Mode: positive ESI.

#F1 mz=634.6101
DOMINANT, over 20%: 262.2527 [C18H32N+]; 616.6023 [C41H78NO2+ (H2O lost)]; 634.6100 [C41H80NO3+ (precursor)]
INTERMEDIATE, 5 to 20%: 598.5932 [C41H76NO+ (2 H2O lost)]
MINOR, up to 5%: 250.2530 [C17H32N+]; 264.2698; 280.2640 [C18H34NO+]; 354.3777; 586.5883
-> C41H80NO3+; most likely C41H79NO3 as [M+H]+. No structure assigned. RT 8.3 min.

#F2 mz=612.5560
DOMINANT, over 20%: 313.2739 [C19H37O3+]; 339.2898 [C21H39O3+]; 577.5176 [C37H69O4+ (H2O + NH3 lost)]; 612.5541 [C37H74NO5+ (precursor)]
INTERMEDIATE, 5 to 20%: 595.5287 [C37H71O5+ (NH3 lost)]
MINOR, up to 5%: 239.2377; 265.2527
-> Lipid: DG 16:0_18:1 (C37H70O5, [M+NH4]+). Chain lengths come from the fragments; sn-positions and double-bond positions are open. RT 7.9 min.

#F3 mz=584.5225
DOMINANT, over 20%: 285.2436 [C17H33O3+]; 313.2748 [C19H37O3+]; 339.2904 [C21H39O3+]; 549.4887 [C35H65O4+ (H2O + NH3 lost)]; 584.5256 [C35H70NO5+ (precursor)]
INTERMEDIATE, 5 to 20%: 311.2591 [C19H35O3+]; 567.4990 [C35H67O5+ (NH3 lost)]
MINOR, up to 5%: 211.2052
-> [M+NH4]+ of DG 32:1, C35H66O5 (rule-based lipid annotation). RT 7.4 min.

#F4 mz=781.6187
DOMINANT, over 20%: 722.5447 [C40H78NNaO6P+ (C3H9N lost)]; 781.6172 [C43H87N2NaO6P+ (precursor)]
INTERMEDIATE, 5 to 20%: 598.5527 [C38H73NNaO2+]
MINOR, up to 5%: 779.1255
-> C43H87N2NaO6P+; most likely C43H87N2O6P as [M+Na]+. No structure assigned. RT 7.1 min.

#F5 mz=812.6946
DOMINANT, over 20%: 632.6347 [C42H82NO2+]; 794.6859 [C48H92NO7+ (H2O lost)]; 812.6951 [C48H94NO8+ (precursor)]
INTERMEDIATE, 5 to 20%: 264.2691 [C18H34N+]; 614.6228 [C42H80NO+]; 650.6446 [C42H84NO3+]
MINOR, up to 5%: 252.2687; 282.2789; 602.6235; 616.6388
-> C48H94NO8+; most likely C48H93NO8 as [M+H]+. No structure assigned. Likely class: Sphingolipids. RT 8.4 min.

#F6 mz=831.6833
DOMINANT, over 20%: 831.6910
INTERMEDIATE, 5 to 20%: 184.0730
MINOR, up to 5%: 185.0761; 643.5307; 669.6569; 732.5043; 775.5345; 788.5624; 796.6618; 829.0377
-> Unknown. RT 8.0 min.

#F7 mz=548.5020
DOMINANT, over 20%: 149.0602 [C9H9O2+]; 419.3525 [C27H47O3+]; 475.4142 [C31H55O3+ (C4H11N lost)]; 548.5029 [C35H66NO3+ (precursor)]
INTERMEDIATE, 5 to 20%: 107.0501 [C7H7O+]; 163.1123 [C11H15O+]; 167.0704 [C9H11O3+]; 531.4774 [C35H63O3+ (NH3 lost)]
MINOR, up to 5%: 205.1218; 219.1749
-> Ion formula C35H66NO3+; adduct and structure open. Likely class: Fatty Acyls. RT 8.2 min.

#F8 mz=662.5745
DOMINANT, over 20%: 337.2737 [C21H37O3+]; 339.2900 [C21H39O3+]; 627.5356 [C41H71O4+ (H2O + NH3 lost)]; 645.5458 [C41H73O5+ (NH3 lost)]; 662.5677 [C41H76NO5+ (precursor)]
INTERMEDIATE, 5 to 20%: 289.2531 [C20H33O+]; 363.2887 [C23H39O3+]; 365.3047 [C23H41O3+]
MINOR, up to 5%: 313.2720; 644.6072
-> diacylglycerol; DG 38:4; C41H72O5; [M+NH4]+. RT 7.8 min.

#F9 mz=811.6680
DOMINANT, over 20%: 184.0727 [C5H15NO4P+]; 811.6649 [C47H92N2O6P+ (precursor)]
INTERMEDIATE, 5 to 20%: 793.6561 [C47H90N2O5P+ (H2O lost)]; 809.0775
MINOR, up to 5%: 86.0979; 125.0002 [C2H6O4P+]; 184.8571; 184.9615; 185.0654; 185.1672
-> SM 42:3;O2, C47H91N2O6P, [M+H]+; sphingomyelin by its class-specific fragments. Sum composition; the individual chains are not resolved. RT 7.2 min.

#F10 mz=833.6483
DOMINANT, over 20%: 833.6509 [C47H91N2NaO6P+ (precursor)]
INTERMEDIATE, 5 to 20%: 650.5845; 774.5771 [C44H82NNaO6P+ (C3H9N lost)]
MINOR, up to 5%: 184.0733; 605.5510; 746.5693 [C42H80N2NaO5P+•]; 775.6633
-> [M+Na]+ of SM 42:3;O2, C47H91N2O6P. RT 7.3 min.

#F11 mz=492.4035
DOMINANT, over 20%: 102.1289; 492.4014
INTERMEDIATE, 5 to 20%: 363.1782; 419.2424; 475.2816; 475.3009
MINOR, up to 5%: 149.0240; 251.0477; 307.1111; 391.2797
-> No confident match or formula. RT 7.8 min.

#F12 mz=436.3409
DOMINANT, over 20%: 149.0245 [C8H5O3+]; 391.2840 [C24H39O4+ (C2H7N lost)]; 436.3413 [C26H46NO4+ (precursor)]
INTERMEDIATE, 5 to 20%: 167.0335 [C8H7O4+]; 279.1518; 353.1989; 406.3143; 419.3188 [C26H43O4+ (NH3 lost)]
MINOR, up to 5%: 88.1160; 261.1572
-> C26H46NO4+; most likely C26H42O4 as [M+NH4]+. No structure assigned. Likely class: Benzene and substituted derivatives. RT 7.5 min.

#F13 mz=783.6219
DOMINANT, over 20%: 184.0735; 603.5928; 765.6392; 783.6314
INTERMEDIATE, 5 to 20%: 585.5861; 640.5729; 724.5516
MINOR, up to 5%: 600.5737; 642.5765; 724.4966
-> No confident match or formula. RT 7.4 min.

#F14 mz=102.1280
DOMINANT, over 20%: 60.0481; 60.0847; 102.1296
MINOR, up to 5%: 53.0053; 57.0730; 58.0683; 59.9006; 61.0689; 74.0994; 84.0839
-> Unassigned. RT 7.3 min.

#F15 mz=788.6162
DOMINANT, over 20%: 184.0732 [C5H15NO4P+]; 788.6126 [C44H87NO8P+ (precursor)]
MINOR, up to 5%: 86.0984; 125.0005 [C2H6O4P+]; 184.8570; 184.9623; 185.1683; 504.3442; 524.3715 [C26H55NO7P+]; 786.1005
-> Fragments are those of a phosphatidylcholine. Mass fits PC 36:1, C44H86NO8P, as [M+H]+. RT 7.2 min.

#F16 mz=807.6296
DOMINANT, over 20%: 807.6336 [C45H89N2NaO6P+ (precursor)]
INTERMEDIATE, 5 to 20%: 624.5667; 748.5598 [C42H80NNaO6P+ (C3H9N lost)]
MINOR, up to 5%: 579.5330; 720.5560
-> [M+Na]+ of SM 40:2;O2, C45H89N2O6P. RT 7.2 min.

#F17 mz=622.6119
DOMINANT, over 20%: 264.2682 [C18H34N+]; 586.5908 [C40H76NO+ (2 H2O lost)]; 604.5999; 622.6112 [C40H80NO3+ (precursor)]
INTERMEDIATE, 5 to 20%: 252.2680 [C17H34N+]; 282.2788 [C18H36NO+]; 574.5905 [C39H76NO+ (CH4O2 lost)]
MINOR, up to 5%: 250.2526; 340.3574; 602.6724
-> [M+H]+ of Cer 18:1;O2/22:0, C40H79NO3 (rule-based lipid annotation). Double-bond positions are not determined. RT 8.4 min.

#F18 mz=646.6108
DOMINANT, over 20%: 262.2534 [C18H32N+]; 628.6021 [C42H78NO2+ (H2O lost)]; 646.6083 [C42H80NO3+ (precursor)]
INTERMEDIATE, 5 to 20%: 264.2693 [C18H34N+]; 610.5915 [C42H76NO+ (2 H2O lost)]
MINOR, up to 5%: 250.2533; 280.2645 [C18H34NO+]; 282.2804; 598.5919
-> C42H80NO3+; most likely C42H79NO3 as [M+H]+. No structure assigned. Likely class: Sphingolipids. RT 8.1 min.

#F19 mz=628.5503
DOMINANT, over 20%: 355.2833 [C21H39O4+]; 383.3156 [C23H43O4+]; 411.3461 [C25H47O4+]; 467.4114 [C29H55O4+]; 628.5494 [C37H74NO6+ (precursor)]
INTERMEDIATE, 5 to 20%: 439.3790 [C27H51O4+]; 495.4362; 523.4730 [C33H63O4+]; 593.5518
MINOR, up to 5%: 551.5042 [C35H67O4+ (C2H7NO2 lost)]
-> Lipid: TG 34:0 (C37H70O6, [M+NH4]+). Sum composition; the individual chains are not resolved. RT 8.3 min.

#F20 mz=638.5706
DOMINANT, over 20%: 339.2892 [C21H39O3+]; 603.5332 [C39H71O4+ (H2O + NH3 lost)]; 638.5705 [C39H76NO5+ (precursor)]
INTERMEDIATE, 5 to 20%: 621.5453 [C39H73O5+ (NH3 lost)]
MINOR, up to 5%: 135.1180; 247.2423; 265.2531
-> DG 18:1_18:1, C39H72O5, [M+NH4]+; diacylglycerol by its class-specific fragments. RT 8.0 min.

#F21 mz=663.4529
DOMINANT, over 20%: 495.2644 [C30H40O4P+]; 551.3276 [C34H48O4P+]; 607.3895 [C38H56O4P+ (C4H8 lost)]; 663.4517 [C42H64O4P+ (precursor)]
INTERMEDIATE, 5 to 20%: 439.2018 [C26H32O4P+]
MINOR, up to 5%: 327.0764; 383.1393 [C22H24O4P+]; 661.3366
-> [M+H]+, C42H63O4P, CC(C)(C)c1ccc(OP(=O)(Oc2ccc(C(C)(C)C)cc2C(C)(C)C)Oc2ccc(C(C)(C)C)cc2C(C)(C)C)c(C(C)(C)C)c1, Tris(2,4-di-tert-butylphenyl)phosphate [level 2]. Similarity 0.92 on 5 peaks. RT 7.5 min.

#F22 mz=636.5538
DOMINANT, over 20%: 337.2745 [C21H37O3+]; 339.2901 [C21H39O3+]; 601.5189 [C39H69O4+ (H2O + NH3 lost)]; 619.5295 [C39H71O5+ (NH3 lost)]; 636.5555 [C39H74NO5+ (precursor)]
MINOR, up to 5%: 245.2265; 263.2374; 265.2525; 527.4828
-> DG 18:1_18:2, C39H70O5, [M+NH4]+; diacylglycerol by its class-specific fragments. RT 7.7 min.

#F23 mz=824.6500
DOMINANT, over 20%: 824.6520 [C48H91NO7P+ (precursor)]
INTERMEDIATE, 5 to 20%: 184.0734 [C5H15NO4P+]; 813.6824
MINOR, up to 5%: 641.6024; 652.6011; 765.5953; 776.5920
-> ether phosphatidylcholine; PC O-40:4; C48H90NO7P; [M+H]+. Only the total of carbons and double bonds is known. RT 7.7 min.

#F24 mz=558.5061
DOMINANT, over 20%: 285.2435 [C17H33O3+]; 313.2720; 523.4708 [C33H63O4+ (H2O + NH3 lost)]; 558.5068 [C33H68NO5+ (precursor)]
INTERMEDIATE, 5 to 20%: 341.3088; 541.4801
MINOR, up to 5%: 211.2062; 257.2111 [C15H29O3+]; 510.5248; 541.3946
-> DG 14:0_16:0, C33H64O5, [M+NH4]+; diacylglycerol by its class-specific fragments. RT 7.3 min.

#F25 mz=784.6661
DOMINANT, over 20%: 264.2688 [C18H34N+]; 604.6017 [C40H78NO2+]; 766.6537 [C46H88NO7+ (H2O lost)]; 784.6625 [C46H90NO8+ (precursor)]
INTERMEDIATE, 5 to 20%: 586.5919 [C40H76NO+]; 622.6113 [C40H80NO3+]
MINOR, up to 5%: 252.2692; 282.2793; 574.5911; 588.6073
-> C46H90NO8+; most likely C46H89NO8 as [M+H]+. No structure assigned. Likely class: Sphingolipids. RT 7.9 min.

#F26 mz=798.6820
DOMINANT, over 20%: 618.6179 [C41H80NO2+]; 780.6693 [C47H90NO7+ (H2O lost)]; 798.6791 [C47H92NO8+ (precursor)]
INTERMEDIATE, 5 to 20%: 264.2687 [C18H34N+]; 391.2829 [C24H39O4+]; 600.6066 [C41H78NO+]; 636.6266
MINOR, up to 5%: 282.2789; 588.6075; 602.6212
-> C47H92NO8+; most likely C47H91NO8 as [M+H]+. No structure assigned. Likely class: Sphingolipids. RT 8.1 min.

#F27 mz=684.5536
DOMINANT, over 20%: 339.2914 [C21H39O3+]; 649.5181 [C43H69O4+ (H2O + NH3 lost)]; 684.5547 [C43H74NO5+ (precursor)]
INTERMEDIATE, 5 to 20%: 311.2365 [C22H31O+]; 361.2780 [C26H35N+•]; 363.2896 [C23H39O3+]; 385.2744 [C25H37O3+]; 667.5392
MINOR, up to 5%: 293.2263 [C22H29+]; 667.4778
-> Lipid: DG 18:1_22:6 (C43H70O5, [M+NH4]+). RT 7.5 min.

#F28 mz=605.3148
DOMINANT, over 20%: 279.1149 [C15H20O3P+]; 335.1777 [C19H28O3P+]; 605.3131 [C33H51O6P2+ (precursor)]
INTERMEDIATE, 5 to 20%: 223.0521 [C11H12O3P+]; 271.2060 [C19H27O+]; 297.1257; 549.2521
MINOR, up to 5%: 215.1430 [C15H19O+]; 343.0858; 493.1899
-> [M+H]+ of C33H50O6P2. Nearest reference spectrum Bis (2,4-di-tert-butylphenyl) pentaerythritol diphosphite, C(C)(C)(C)c1ccc(OP2OCC3(CO2)COP(Oc2ccc(C(C)(C)C)cc2C(C)(C)C)OC3)c(C(C)(C)C)c1; the fit is partial, so an isomer is as likely. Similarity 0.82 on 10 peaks. RT 7.2 min.

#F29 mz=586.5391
DOMINANT, over 20%: 313.2746 [C19H37O3+]; 551.5029 [C35H67O4+ (H2O + NH3 lost)]; 586.5369 [C35H72NO5+ (precursor)]
MINOR, up to 5%: 285.2443; 341.3051; 569.5146 [C35H69O5+ (NH3 lost)]
-> diacylglycerol; DG 16:0_16:0; C35H68O5; [M+NH4]+. Branching and the place of the chain on the backbone are not determined. RT 7.9 min.

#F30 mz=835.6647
DOMINANT, over 20%: 835.6630 [C47H93N2NaO6P+ (precursor)]
INTERMEDIATE, 5 to 20%: 652.5984; 776.5912 [C44H84NNaO6P+ (C3H9N lost)]
MINOR, up to 5%: 832.9915
-> [M+Na]+ of SM 42:2;O2, C47H93N2O6P. RT 7.6 min.

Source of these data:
Species: Homo sapiens
Sample metadata: method: reversed-phase LC-MS, positive mode, QTOF; material: plasma; treatment: peak exercise; clinical group: healthy control
Data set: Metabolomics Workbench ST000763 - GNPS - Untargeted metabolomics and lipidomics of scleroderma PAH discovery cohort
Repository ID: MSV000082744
